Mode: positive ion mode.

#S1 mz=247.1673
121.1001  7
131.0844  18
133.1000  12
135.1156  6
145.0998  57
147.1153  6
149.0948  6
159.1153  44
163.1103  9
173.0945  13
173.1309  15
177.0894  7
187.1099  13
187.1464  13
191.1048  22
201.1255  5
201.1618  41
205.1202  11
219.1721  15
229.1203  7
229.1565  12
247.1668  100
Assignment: Ion formula C16H23O2+; adduct and structure open. Retention time: 9.5 min.
Peak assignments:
- 121.1001: C9H13+
- 131.0844: C10H11+
- 133.1000: C10H13+
- 135.1156: C10H15+
- 145.0998: C11H13+
- 147.1153: C11H15+
- 149.0948: C10H13O+ (C6H10O lost)
- 159.1153: C12H15+ (C4H8O2 lost)
- 163.1103: C11H15O+ (C5H8O lost)
- 173.0945: C12H13O+ (C4H10O lost)
- 173.1309: C13H17+ (C3H6O2 lost)
- 177.0894: C11H13O2+ (C5H10 lost)
- 187.1099: C13H15O+ (C3H8O lost)
- 187.1464: C14H19+ (C2H4O2 lost)
- 191.1048: C12H15O2+ (C4H8 lost)
- 201.1255: C14H17O+ (C2H6O lost)
- 201.1618: C15H21+ (CH2O2 lost)
- 205.1202: C13H17O2+ (C3H6 lost)
- 219.1721: C15H23O+ (CO lost)
- 229.1565: C16H21O+ (H2O lost)
- 247.1668: C16H23O2+ (precursor)

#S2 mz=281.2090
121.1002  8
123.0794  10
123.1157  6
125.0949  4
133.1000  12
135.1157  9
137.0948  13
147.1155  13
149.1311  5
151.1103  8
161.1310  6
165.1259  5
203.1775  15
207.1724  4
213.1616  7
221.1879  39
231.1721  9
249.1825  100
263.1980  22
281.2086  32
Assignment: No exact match. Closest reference: Methyl jasmonate, CCC=CCC1C(=O)CCC1CC(=O)OC ([M+H]+ 225.1485), shifted by +56.0626 (+C4H8). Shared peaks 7, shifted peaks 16. That gives C17H28O3 ([M+H]+). The link is tentative. Retention time: 9.6 min.
Peak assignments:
- 121.1002: C9H13+
- 123.0794: C8H11O+
- 123.1157: C9H15+
- 133.1000: C10H13+
- 135.1157: C10H15+
- 147.1155: C11H15+
- 149.1311: C11H17+
- 151.1103: C10H15O+
- 161.1310: C12H17+
- 165.1259: C11H17O+
- 203.1775: C15H23+ (C2H6O3 lost)
- 207.1724: C14H23O+ (C3H6O2 lost)
- 221.1879: C15H25O+ (C2H4O2 lost)
- 231.1721: C16H23O+ (CH6O2 lost)
- 249.1825: C16H25O2+ (CH4O lost)
- 263.1980: C17H27O2+ (H2O lost)
- 281.2086: C17H29O3+ (precursor)

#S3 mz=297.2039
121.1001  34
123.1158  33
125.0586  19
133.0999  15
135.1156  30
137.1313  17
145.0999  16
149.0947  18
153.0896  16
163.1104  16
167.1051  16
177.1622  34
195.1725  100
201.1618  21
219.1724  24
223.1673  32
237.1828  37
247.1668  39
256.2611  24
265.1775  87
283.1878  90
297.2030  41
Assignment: Ion formula C17H29O4+; adduct and structure open. Retention time: 9.6 min.
Peak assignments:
- 121.1001: C9H13+
- 123.1158: C9H15+
- 125.0586: C7H9O2+
- 133.0999: C10H13+
- 135.1156: C10H15+
- 137.1313: C10H17+
- 145.0999: C11H13+
- 149.0947: C10H13O+
- 153.0896: C9H13O2+
- 163.1104: C11H15O+
- 167.1051: C10H15O2+
- 177.1622: C13H21+
- 195.1725: C13H23O+
- 201.1618: C15H21+ (C2H8O4 lost)
- 219.1724: C15H23O+ (C2H6O3 lost)
- 223.1673: C14H23O2+ (C3H6O2 lost)
- 237.1828: C15H25O2+ (C2H4O2 lost)
- 247.1668: C16H23O2+ (CH6O2 lost)
- 265.1775: C16H25O3+ (CH4O lost)
- 283.1878: C16H27O4+ (CH2 lost)
- 297.2030: C17H29O4+ (precursor)

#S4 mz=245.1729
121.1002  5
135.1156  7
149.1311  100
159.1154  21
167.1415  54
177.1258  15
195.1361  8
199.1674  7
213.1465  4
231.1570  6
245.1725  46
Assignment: Ion formula C13H25O4+; adduct and structure open. Retention time: 9.6 min.
Peak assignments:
- 121.1002: C9H13+
- 135.1156: C10H15+
- 149.1311: C11H17+ (C2H8O4 lost)
- 159.1154: C12H15+ (CH10O4 lost)
- 167.1415: C11H19O+ (C2H6O3 lost)
- 177.1258: C12H17O+ (CH8O3 lost)
- 195.1361: C12H19O2+ (CH6O2 lost)
- 199.1674: C12H23O2+ (CH2O2 lost)
- 213.1465: C12H21O3+ (CH4O lost)
- 231.1570: C12H23O4+ (CH2 lost)
- 245.1725: C13H25O4+ (precursor)

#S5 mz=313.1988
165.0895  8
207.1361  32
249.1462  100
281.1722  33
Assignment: Ion formula probably C17H29O5+. Retention time: 9.6 min.
Peak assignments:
- 165.0895: C10H13O2+
- 207.1361: C13H19O2+
- 249.1462: C15H21O3+ (C2H8O2 lost)
- 281.1722: C16H25O4+ (CH4O lost)

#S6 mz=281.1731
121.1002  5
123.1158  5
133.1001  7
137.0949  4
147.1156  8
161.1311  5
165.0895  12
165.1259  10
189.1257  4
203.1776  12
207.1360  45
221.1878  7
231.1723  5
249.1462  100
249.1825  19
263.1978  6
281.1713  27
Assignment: Ion formula C16H25O4+; adduct and structure open. Retention time: 9.6 min.
Peak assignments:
- 121.1002: C9H13+
- 123.1158: C9H15+
- 133.1001: C10H13+
- 137.0949: C9H13O+
- 147.1156: C11H15+
- 161.1311: C12H17+
- 165.0895: C10H13O2+
- 165.1259: C11H17O+
- 189.1257: C13H17O+ (C3H8O3 lost)
- 203.1776: C15H23+ (CH2O4 lost)
- 207.1360: C13H19O2+ (C3H6O2 lost)
- 249.1462: C15H21O3+ (CH4O lost)
- 281.1713: C16H25O4+ (precursor)

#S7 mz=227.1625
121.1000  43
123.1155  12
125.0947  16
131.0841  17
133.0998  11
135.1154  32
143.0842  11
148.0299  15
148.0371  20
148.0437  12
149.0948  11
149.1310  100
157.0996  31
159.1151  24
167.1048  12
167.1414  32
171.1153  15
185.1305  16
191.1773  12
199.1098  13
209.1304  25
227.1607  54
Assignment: Ion formula C13H23O3+; adduct and structure open. Retention time: 9.7 min.
Peak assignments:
- 121.1000: C9H13+
- 123.1155: C9H15+
- 125.0947: C8H13O+
- 131.0841: C10H11+ (C3H12O3 lost)
- 133.0998: C10H13+ (C3H10O3 lost)
- 135.1154: C10H15+ (C3H8O3 lost)
- 143.0842: C11H11+ (C2H12O3 lost)
- 149.0948: C10H13O+ (C3H10O2 lost)
- 149.1310: C11H17+ (C2H6O3 lost)
- 157.0996: C12H13+ (CH10O3 lost)
- 159.1151: C12H15+ (CH8O3 lost)
- 167.1048: C10H15O2+ (C3H8O lost)
- 167.1414: C11H19O+ (C2H4O2 lost)
- 227.1607: C13H23O3+ (precursor)

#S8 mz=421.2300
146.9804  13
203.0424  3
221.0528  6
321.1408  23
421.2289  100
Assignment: Ion C18H39NaO7P+, likely [M+Na]+ of C18H39O7P; structure open. Likely class: Organic phosphoric acids and derivatives. Retention time: 9.7 min.
Peak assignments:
- 146.9804: C2H5NaO4P+
- 203.0424: C6H13NaO4P+
- 221.0528: C6H15NaO5P+
- 321.1408: C12H27NaO6P+
- 421.2289: C18H39NaO7P+ (precursor)
Possible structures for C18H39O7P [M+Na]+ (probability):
- Tri(butoxyethyl)phosphate, CCCCOCCOP(=O)(OCCOCCCC)OCCOCCCC, p=0.17
- not listed, p=0.83

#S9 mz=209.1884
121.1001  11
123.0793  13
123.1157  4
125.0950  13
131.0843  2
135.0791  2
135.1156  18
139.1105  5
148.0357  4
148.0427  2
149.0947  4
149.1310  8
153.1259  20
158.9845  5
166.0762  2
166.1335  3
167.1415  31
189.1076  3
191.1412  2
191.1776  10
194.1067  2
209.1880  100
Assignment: Ion formula C14H25O+; adduct and structure open. Retention time: 9.7 min.
Peak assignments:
- 121.1001: C9H13+ (C5H12O lost)
- 123.0793: C8H11O+ (C6H14 lost)
- 123.1157: C9H15+ (C5H10O lost)
- 125.0950: C8H13O+ (C6H12 lost)
- 135.1156: C10H15+ (C4H10O lost)
- 139.1105: C9H15O+ (C5H10 lost)
- 149.1310: C11H17+ (C3H8O lost)
- 153.1259: C10H17O+ (C4H8 lost)
- 167.1415: C11H19O+ (C3H6 lost)
- 191.1776: C14H23+ (H2O lost)
- 209.1880: C14H25O+ (precursor)

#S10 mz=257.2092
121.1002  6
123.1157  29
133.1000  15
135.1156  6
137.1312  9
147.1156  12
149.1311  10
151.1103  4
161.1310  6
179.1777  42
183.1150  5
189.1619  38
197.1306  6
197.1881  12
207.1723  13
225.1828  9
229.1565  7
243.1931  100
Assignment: Ion C15H29O3+, likely [M+H]+ of C15H28O3; structure open. Retention time: 9.7 min.
Peak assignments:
- 121.1002: C9H13+
- 123.1157: C9H15+
- 133.1000: C10H13+
- 135.1156: C10H15+
- 137.1312: C10H17+
- 161.1310: C12H17+ (C3H12O3 lost)
- 179.1777: C13H23+ (C2H6O3 lost)
- 189.1619: C14H21+ (CH8O3 lost)
- 197.1881: C13H25O+ (C2H4O2 lost)
- 207.1723: C14H23O+ (CH6O2 lost)
- 225.1828: C14H25O2+ (CH4O lost)
- 243.1931: C14H27O3+ (CH2 lost)

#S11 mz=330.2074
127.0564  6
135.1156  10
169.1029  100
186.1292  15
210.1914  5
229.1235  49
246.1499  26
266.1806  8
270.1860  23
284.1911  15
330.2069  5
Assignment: Ion C17H32NO3S+, likely [M+H]+ of C17H31NO3S; structure open. Likely class: Carboxylic acids and derivatives. Retention time: 9.7 min.
Peak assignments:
- 127.0564: C7H11S+
- 135.1156: C10H15+
- 169.1029: C10H17S+
- 186.1292: C10H20NS+
- 229.1235: C12H21O2S+
- 246.1499: C12H24NO2S+ (C5H8O lost)
- 270.1860: C15H28NOS+ (C2H4O2 lost)
- 330.2069: C17H32NO3S+ (precursor)

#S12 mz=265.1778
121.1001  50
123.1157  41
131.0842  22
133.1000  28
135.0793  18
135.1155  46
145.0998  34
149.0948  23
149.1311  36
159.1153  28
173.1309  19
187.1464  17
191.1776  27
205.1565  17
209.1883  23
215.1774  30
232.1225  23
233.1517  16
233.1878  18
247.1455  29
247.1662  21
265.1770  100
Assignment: Ion formula C16H25O3+; adduct and structure open. Retention time: 9.8 min.
Peak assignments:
- 121.1001: C9H13+
- 123.1157: C9H15+
- 131.0842: C10H11+
- 133.1000: C10H13+
- 135.0793: C9H11O+
- 135.1155: C10H15+
- 145.0998: C11H13+
- 149.0948: C10H13O+
- 149.1311: C11H17+
- 159.1153: C12H15+
- 173.1309: C13H17+ (C3H8O3 lost)
- 187.1464: C14H19+ (C2H6O3 lost)
- 191.1776: C14H23+ (C2H2O3 lost)
- 205.1565: C14H21O+ (C2H4O2 lost)
- 209.1883: C14H25O+ (C2O2 lost)
- 233.1517: C15H21O2+ (CH4O lost)
- 247.1662: C16H23O2+ (H2O lost)
- 265.1770: C16H25O3+ (precursor)

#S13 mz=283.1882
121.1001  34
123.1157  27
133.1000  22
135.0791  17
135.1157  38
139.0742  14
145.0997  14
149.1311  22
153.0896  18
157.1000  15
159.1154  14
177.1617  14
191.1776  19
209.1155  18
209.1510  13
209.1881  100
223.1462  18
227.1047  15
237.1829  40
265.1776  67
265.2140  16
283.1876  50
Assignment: Ion formula C16H27O4+; adduct and structure open. Retention time: 9.8 min.
Peak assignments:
- 121.1001: C9H13+
- 123.1157: C9H15+
- 133.1000: C10H13+
- 135.0791: C9H11O+
- 135.1157: C10H15+
- 139.0742: C8H11O2+
- 145.0997: C11H13+
- 149.1311: C11H17+
- 153.0896: C9H13O2+
- 177.1617: C13H21+
- 191.1776: C14H23+ (C2H4O4 lost)
- 209.1155: C12H17O3+ (C4H10O lost)
- 209.1510: C13H21O2+ (C3H6O2 lost)
- 209.1881: C14H25O+ (C2H2O3 lost)
- 237.1829: C15H25O2+ (CH2O2 lost)
- 265.1776: C16H25O3+ (H2O lost)
- 283.1876: C16H27O4+ (precursor)

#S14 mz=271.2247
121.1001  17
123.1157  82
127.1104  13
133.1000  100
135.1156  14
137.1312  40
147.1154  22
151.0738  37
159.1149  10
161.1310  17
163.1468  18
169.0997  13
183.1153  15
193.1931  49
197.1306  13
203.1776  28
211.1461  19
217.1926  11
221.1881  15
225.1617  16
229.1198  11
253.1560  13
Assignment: Ion C16H31O3+, likely [M+H]+ of C16H30O3; structure open. Retention time: 9.8 min.
Peak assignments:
- 121.1001: C9H13+
- 123.1157: C9H15+
- 127.1104: C8H15O+
- 133.1000: C10H13+
- 135.1156: C10H15+
- 137.1312: C10H17+
- 147.1154: C11H15+
- 193.1931: C14H25+ (C2H6O3 lost)
- 203.1776: C15H23+ (CH8O3 lost)
- 217.1926: C16H25+ (3 H2O lost)
- 221.1881: C15H25O+ (CH6O2 lost)

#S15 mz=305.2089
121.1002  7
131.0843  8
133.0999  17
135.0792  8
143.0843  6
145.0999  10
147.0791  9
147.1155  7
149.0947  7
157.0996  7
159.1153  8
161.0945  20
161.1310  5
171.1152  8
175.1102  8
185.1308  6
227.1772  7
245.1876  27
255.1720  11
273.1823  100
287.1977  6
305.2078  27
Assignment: Ion formula C19H29O3+; adduct and structure open. Retention time: 9.8 min.
Peak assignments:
- 121.1002: C9H13+
- 131.0843: C10H11+
- 133.0999: C10H13+
- 135.0792: C9H11O+
- 143.0843: C11H11+
- 145.0999: C11H13+
- 147.0791: C10H11O+
- 147.1155: C11H15+
- 149.0947: C10H13O+
- 157.0996: C12H13+
- 159.1153: C12H15+
- 161.0945: C11H13O+
- 161.1310: C12H17+
- 171.1152: C13H15+
- 175.1102: C12H15O+
- 185.1308: C14H17+
- 227.1772: C17H23+ (C2H6O3 lost)
- 245.1876: C17H25O+ (C2H4O2 lost)
- 255.1720: C18H23O+ (CH6O2 lost)
- 273.1823: C18H25O2+ (CH4O lost)
- 287.1977: C19H27O2+ (H2O lost)
- 305.2078: C19H29O3+ (precursor)

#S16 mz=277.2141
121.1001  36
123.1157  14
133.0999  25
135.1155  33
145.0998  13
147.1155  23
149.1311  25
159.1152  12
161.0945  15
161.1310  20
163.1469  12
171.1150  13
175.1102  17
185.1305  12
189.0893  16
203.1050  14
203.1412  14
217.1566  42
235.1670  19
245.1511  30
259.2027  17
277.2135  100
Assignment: Ion formula C18H29O2+; adduct and structure open. Retention time: 9.8 min.
Peak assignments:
- 121.1001: C9H13+
- 123.1157: C9H15+
- 133.0999: C10H13+
- 135.1155: C10H15+
- 145.0998: C11H13+
- 147.1155: C11H15+
- 149.1311: C11H17+
- 159.1152: C12H15+
- 161.0945: C11H13O+
- 161.1310: C12H17+
- 163.1469: C12H19+
- 175.1102: C12H15O+
- 203.1412: C14H19O+ (C4H10O lost)
- 217.1566: C15H21O+ (C3H8O lost)
- 235.1670: C15H23O2+ (C3H6 lost)
- 259.2027: C18H27O+ (H2O lost)
- 277.2135: C18H29O2+ (precursor)

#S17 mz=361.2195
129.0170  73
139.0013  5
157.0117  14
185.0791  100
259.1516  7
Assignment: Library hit: Tributyl citrate; C18H32O7; [M+H]+; CCCCOC(=O)CC(O)(CC(=O)OCCCC)C(=O)OCCCC. (Organic acids and derivatives / Carboxylic acids and derivatives). Retention time: 9.8 min.
Peak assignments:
- 129.0170: C5H5O4+
- 157.0117: C6H5O5+
- 185.0791: C9H13O4+
- 259.1516: C13H23O5+

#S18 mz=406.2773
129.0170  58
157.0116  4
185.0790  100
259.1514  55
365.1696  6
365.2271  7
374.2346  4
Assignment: Ion C20H40NO7+, likely [M+NH4]+ of C20H36O7; structure open. Retention time: 9.8 min.
Peak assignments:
- 129.0170: C5H5O4+
- 157.0116: C6H5O5+
- 185.0790: C9H13O4+
- 259.1514: C13H23O5+
Possible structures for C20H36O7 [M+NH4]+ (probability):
- CCCCCCOC(=O)C(O)(CC(=O)OCCCC)CC(=O)OCCCC, p=0.28
- CCCCCCOC(=O)CC(O)(CC(=O)OCCCC)C(=O)OCCCC (in silico), p=0.15
- tributyl 2-ethoxypropane-1,2,3-tricarboxylate, CCCCOC(=O)CC(CC(=O)OCCCC)(OCC)C(=O)OCCCC, p=0.04
- not listed, p=0.53

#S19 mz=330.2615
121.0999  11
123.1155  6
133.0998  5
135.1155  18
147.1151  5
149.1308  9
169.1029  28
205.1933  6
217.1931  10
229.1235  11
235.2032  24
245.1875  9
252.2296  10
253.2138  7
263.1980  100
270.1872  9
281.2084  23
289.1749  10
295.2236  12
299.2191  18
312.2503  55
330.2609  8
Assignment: Ion formula C18H36NO4+; adduct and structure open. Retention time: 9.8 min.
Peak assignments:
- 121.0999: C9H13+
- 123.1155: C9H15+
- 133.0998: C10H13+
- 135.1155: C10H15+
- 147.1151: C11H15+
- 149.1308: C11H17+
- 205.1933: C15H25+
- 217.1931: C16H25+
- 235.2032: C16H27O+ (C2H9NO3 lost)
- 245.1875: C17H25O+ (CH11NO3 lost)
- 252.2296: C16H30NO+ (C2H6O3 lost)
- 253.2138: C16H29O2+ (C2H7NO2 lost)
- 263.1980: C17H27O2+ (CH9NO2 lost)
- 281.2084: C17H29O3+ (CH7NO lost)
- 295.2236: C18H31O3+ (H2O + NH3 lost)
- 299.2191: C17H31O4+ (CH5N lost)
- 312.2503: C18H34NO3+ (H2O lost)
- 330.2609: C18H36NO4+ (precursor)

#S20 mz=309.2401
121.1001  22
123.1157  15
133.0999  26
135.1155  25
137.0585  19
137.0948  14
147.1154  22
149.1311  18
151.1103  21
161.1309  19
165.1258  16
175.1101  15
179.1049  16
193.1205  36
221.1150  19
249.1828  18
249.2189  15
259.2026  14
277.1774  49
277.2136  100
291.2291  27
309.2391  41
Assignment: Ion formula C19H33O3+; adduct and structure open. Retention time: 9.9 min.
Peak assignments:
- 121.1001: C9H13+
- 123.1157: C9H15+
- 133.0999: C10H13+
- 135.1155: C10H15+
- 137.0585: C8H9O2+
- 137.0948: C9H13O+
- 147.1154: C11H15+
- 149.1311: C11H17+
- 151.1103: C10H15O+
- 161.1309: C12H17+
- 165.1258: C11H17O+
- 179.1049: C11H15O2+
- 193.1205: C12H17O2+
- 249.1828: C16H25O2+ (C3H8O lost)
- 249.2189: C17H29O+ (C2H4O2 lost)
- 259.2026: C18H27O+ (CH6O2 lost)
- 277.2136: C18H29O2+ (CH4O lost)
- 291.2291: C19H31O2+ (H2O lost)
- 309.2391: C19H33O3+ (precursor)

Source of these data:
Listed for the study as a whole: Synechococcus, environmental samples
Instrument: Orbitrap Fusion
Preparation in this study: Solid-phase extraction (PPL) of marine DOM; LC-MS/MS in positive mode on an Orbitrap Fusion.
Study design: Interlaboratory comparison of LC-MS analysis of marine dissolved organic matter and algal extracts. Samples include an algal extract, a marine DOM sample and dilutions of the algal extract in the marine DOM matrix, measured in positive mode.
Sample metadata: material: algal extract diluted in marine DOM; method: positive mode MS2, Orbitrap Fusion
Project: DOM Interlab-LCMS 2021 - lab20
MassIVE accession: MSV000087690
